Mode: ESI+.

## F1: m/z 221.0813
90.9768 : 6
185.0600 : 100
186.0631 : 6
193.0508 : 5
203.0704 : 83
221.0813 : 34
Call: Assigned ions: 203.0704 C12H11O3+, 193.0508 C10H9O4+, 185.0600 C12H9O2+. Likely formula C12H12O4 ([M+H]+, ion C12H13O4+). (p = 0.72). Retention 2.4 min.

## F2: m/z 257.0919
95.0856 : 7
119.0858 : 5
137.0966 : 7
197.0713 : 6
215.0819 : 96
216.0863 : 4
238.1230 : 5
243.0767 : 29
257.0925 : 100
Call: Fragment formulas: 243.0767 C13H11N2O3+, 215.0819 C12H11N2O2+, 197.0713 C12H9N2O+. Likely formula C14H12N2O3 ([M+H]+, ion C14H13N2O3+). (p = 0.95). Retention 2.4 min.
Possible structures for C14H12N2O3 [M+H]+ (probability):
  Harmic Acid Methyl Ester, COC(=O)c1nccc2c1[nH]c1cc(OC)ccc12 0.09
  methyl 9-methyl-4-oxo-1H-pyrido[2,3-b]indole-2-carboxylate, COC(=O)c1cc(=O)c2c3ccccc3n(C)c2[nH]1 0.06
  COC(=O)c1cc2c([nH]c3ccc(O)cc32)c(C)n1 (in silico) 0.04
  methyl 6-methoxy-9H-pyrido[3,4-b]indole-1-carboxylate, COC(=O)c1nccc2c1[nH]c1ccc(OC)cc12 0.04
  COC(=O)c1ncc(OC)c2c1[nH]c1ccccc12 0.03
  not listed 0.74

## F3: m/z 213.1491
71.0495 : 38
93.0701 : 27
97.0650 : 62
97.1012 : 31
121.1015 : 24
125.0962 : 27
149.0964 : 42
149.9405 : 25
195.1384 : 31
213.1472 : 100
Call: No confident match or formula. Retention 2.5 min.

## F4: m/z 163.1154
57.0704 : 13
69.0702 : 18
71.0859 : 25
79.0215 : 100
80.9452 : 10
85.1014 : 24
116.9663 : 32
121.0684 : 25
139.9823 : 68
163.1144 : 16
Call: Fragments: 121.0684 C5H13OS+, 79.0215 C2H7OS+, 71.0859 C5H11+. Likely formula C8H18OS ([M+H]+, ion C8H19OS+). (p = 0.91). Retention 2.6 min.

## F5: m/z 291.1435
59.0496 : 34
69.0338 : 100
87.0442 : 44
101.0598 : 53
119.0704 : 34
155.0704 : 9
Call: Assigned ions: 101.0598 C5H9O2+, 87.0442 C4H7O2+, 69.0338 C4H5O+. Ion formula C13H23O7+; adduct and structure open. Class: Carboxylic acids and derivatives. (p = 0.99). Retention 3.1 min.

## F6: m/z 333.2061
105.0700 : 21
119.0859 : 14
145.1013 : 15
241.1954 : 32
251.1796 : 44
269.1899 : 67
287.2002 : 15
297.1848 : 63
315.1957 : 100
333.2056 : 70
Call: Main product ions: 315.1957 C20H27O3+, 297.1848 C20H25O2+, 269.1899 C19H25O+. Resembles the [M+H]+ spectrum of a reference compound (C=CC1(C)CC(O)C2(CCC3C(C)(C(=O)O)CCCC3(C)C2=O)C1, m/z 335.2217); the precursor differs by -H2. Formula C20H28O4, [M+H]+. Suggests two fewer hydrogens (one more ring or double bond). The scaffold is a hypothesis. Retention 3.2 min.

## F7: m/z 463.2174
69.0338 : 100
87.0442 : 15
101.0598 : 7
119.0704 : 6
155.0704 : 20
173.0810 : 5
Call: Peaks explained: 173.0810 C8H13O4+, 155.0704 C8H11O3+, 119.0704 C5H11O3+, 101.0598 C5H9O2+, 87.0442 C4H7O2+, 69.0338 C4H5O+. Ion formula C21H35O11+; adduct and structure open. Class: Carboxylic acids and derivatives. (p = 0.99). Retention 3.4 min.

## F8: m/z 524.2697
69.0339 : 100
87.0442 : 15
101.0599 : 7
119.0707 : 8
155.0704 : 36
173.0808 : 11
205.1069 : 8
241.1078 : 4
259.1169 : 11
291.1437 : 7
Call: Main product ions: 155.0704 C8H11O3+, 69.0339 C4H5O+. Likely formula C23H38O12 ([M+NH4]+, ion C23H42NO12+). Class: Carboxylic acids and derivatives. (p = 0.98). Retention 3.4 min.

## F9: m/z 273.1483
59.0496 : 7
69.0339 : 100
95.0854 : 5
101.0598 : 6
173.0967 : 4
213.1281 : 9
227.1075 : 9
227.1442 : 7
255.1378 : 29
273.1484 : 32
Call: Assigned ions: 255.1378 C17H19O2+, 227.1075 C15H15O2+, 213.1281 C15H17O+, 69.0339 C4H5O+. Ion formula C17H21O3+; adduct and structure open. (p = 0.99). Retention 3.5 min.

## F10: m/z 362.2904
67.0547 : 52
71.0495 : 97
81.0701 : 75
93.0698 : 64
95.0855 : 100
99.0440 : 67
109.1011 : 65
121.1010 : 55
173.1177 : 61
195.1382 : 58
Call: Fragments: 109.1011 C8H13+, 99.0440 C5H7O2+, 95.0855 C7H11+, 93.0698 C7H9+, 81.0701 C6H9+, 71.0495 C4H7O+. Likely formula C19H36O5 ([M+NH4]+, ion C19H40NO5+). Class: Fatty Acyls. (p = 0.94). Retention 3.5 min.

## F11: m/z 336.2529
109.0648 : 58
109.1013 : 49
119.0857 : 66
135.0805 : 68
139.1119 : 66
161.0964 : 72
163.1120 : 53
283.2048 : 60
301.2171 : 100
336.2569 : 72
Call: Unknown. Retention 3.5 min.

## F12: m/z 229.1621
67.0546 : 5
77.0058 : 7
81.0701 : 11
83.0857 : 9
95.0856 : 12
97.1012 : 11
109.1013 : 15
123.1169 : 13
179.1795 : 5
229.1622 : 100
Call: Assigned ions: 123.1169 C9H15+, 109.1013 C8H13+, 95.0856 C7H11+. Likely formula C13H24OS ([M+H]+, ion C13H25OS+). (p = 0.89). Retention 3.6 min.

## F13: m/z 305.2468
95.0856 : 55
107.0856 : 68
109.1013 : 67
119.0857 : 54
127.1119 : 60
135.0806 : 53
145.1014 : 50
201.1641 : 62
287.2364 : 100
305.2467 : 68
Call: Fragments: 287.2364 C20H31O+, 109.1013 C8H13+, 107.0856 C8H11+. Ion formula C20H33O2+; adduct and structure open. (p = 1.00). Retention 3.7 min.

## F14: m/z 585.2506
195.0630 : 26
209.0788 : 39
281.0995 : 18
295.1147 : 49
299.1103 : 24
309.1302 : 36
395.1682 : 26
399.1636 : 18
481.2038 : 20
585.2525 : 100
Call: Fragments: 309.1302 C14H22NaO6+, 295.1147 C13H20NaO6+, 209.0788 C9H14NaO4+. Likely formula C26H42O13 ([M+Na]+, ion C26H42NaO13+). Class: Carboxylic acids and derivatives. (p = 0.98). Retention 3.9 min.

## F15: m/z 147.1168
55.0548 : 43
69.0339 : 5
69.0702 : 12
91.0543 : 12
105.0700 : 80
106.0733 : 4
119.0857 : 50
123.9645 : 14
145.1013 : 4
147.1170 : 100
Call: Peaks explained: 119.0857 C9H11+, 105.0700 C8H9+, 91.0543 C7H7+, 55.0548 C4H7+. Ion formula C11H15+; adduct and structure open. (p = 1.00). Retention 3.9 min.

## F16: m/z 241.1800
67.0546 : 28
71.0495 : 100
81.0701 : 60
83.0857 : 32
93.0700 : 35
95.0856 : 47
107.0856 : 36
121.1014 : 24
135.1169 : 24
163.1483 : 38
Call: Peaks explained: 95.0856 C7H11+, 81.0701 C6H9+, 71.0495 C4H7O+. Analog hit: FA 18:2;O | [M+H]+ | delta -56.0626 | -C4H8. So [M+H]+ of C14H24O3. Most simply C4H8 fewer (shorter chain), position undetermined. The formula is firmer than the structure. Retention 4.0 min.

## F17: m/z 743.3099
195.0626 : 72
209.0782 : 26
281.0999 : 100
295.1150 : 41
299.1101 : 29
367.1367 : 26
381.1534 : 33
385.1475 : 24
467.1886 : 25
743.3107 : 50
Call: Assigned ions: 295.1150 C13H20NaO6+, 281.0999 C12H18NaO6+, 195.0626 C8H12NaO4+. Likely formula C33H52O17 ([M+Na]+, ion C33H52NaO17+). Class: Carboxylic acids and derivatives. (p = 0.98). Retention 4.1 min.
Possible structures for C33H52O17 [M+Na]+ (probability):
  COC(=O)CC(C)OC(=O)CC(C)OC(=O)CC(C)OC(=O)CC(C)OC(=O)CC(C)OC(=O)CC(C)OC(=O)CC(C)OC(=O)CC(C)O (in silico) 0.16
  not listed 0.84

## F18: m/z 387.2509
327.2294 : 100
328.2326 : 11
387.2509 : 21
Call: Ion formula C22H36NaO4+; adduct and structure open. Class: Prenol lipids. (p = 0.94). Retention 4.2 min.

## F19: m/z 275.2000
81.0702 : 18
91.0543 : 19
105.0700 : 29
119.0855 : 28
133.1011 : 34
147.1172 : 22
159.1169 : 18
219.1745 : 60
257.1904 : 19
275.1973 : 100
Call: No annotation. Retention 4.3 min.

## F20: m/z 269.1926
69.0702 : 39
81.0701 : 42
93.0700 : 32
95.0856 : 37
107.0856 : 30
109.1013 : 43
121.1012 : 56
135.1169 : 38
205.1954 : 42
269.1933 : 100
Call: Assigned ions: 121.1012 C9H13+, 109.1013 C8H13+, 81.0701 C6H9+. The ion is best explained as C16H26FO2+. Retention 4.3 min.

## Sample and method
Source given for the study: environmental samples
Acquired on: Q Exactive
Preparation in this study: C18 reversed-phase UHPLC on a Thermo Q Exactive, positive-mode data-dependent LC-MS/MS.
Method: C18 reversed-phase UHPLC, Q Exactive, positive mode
Title: EMP 500 Metabolomics
Accession: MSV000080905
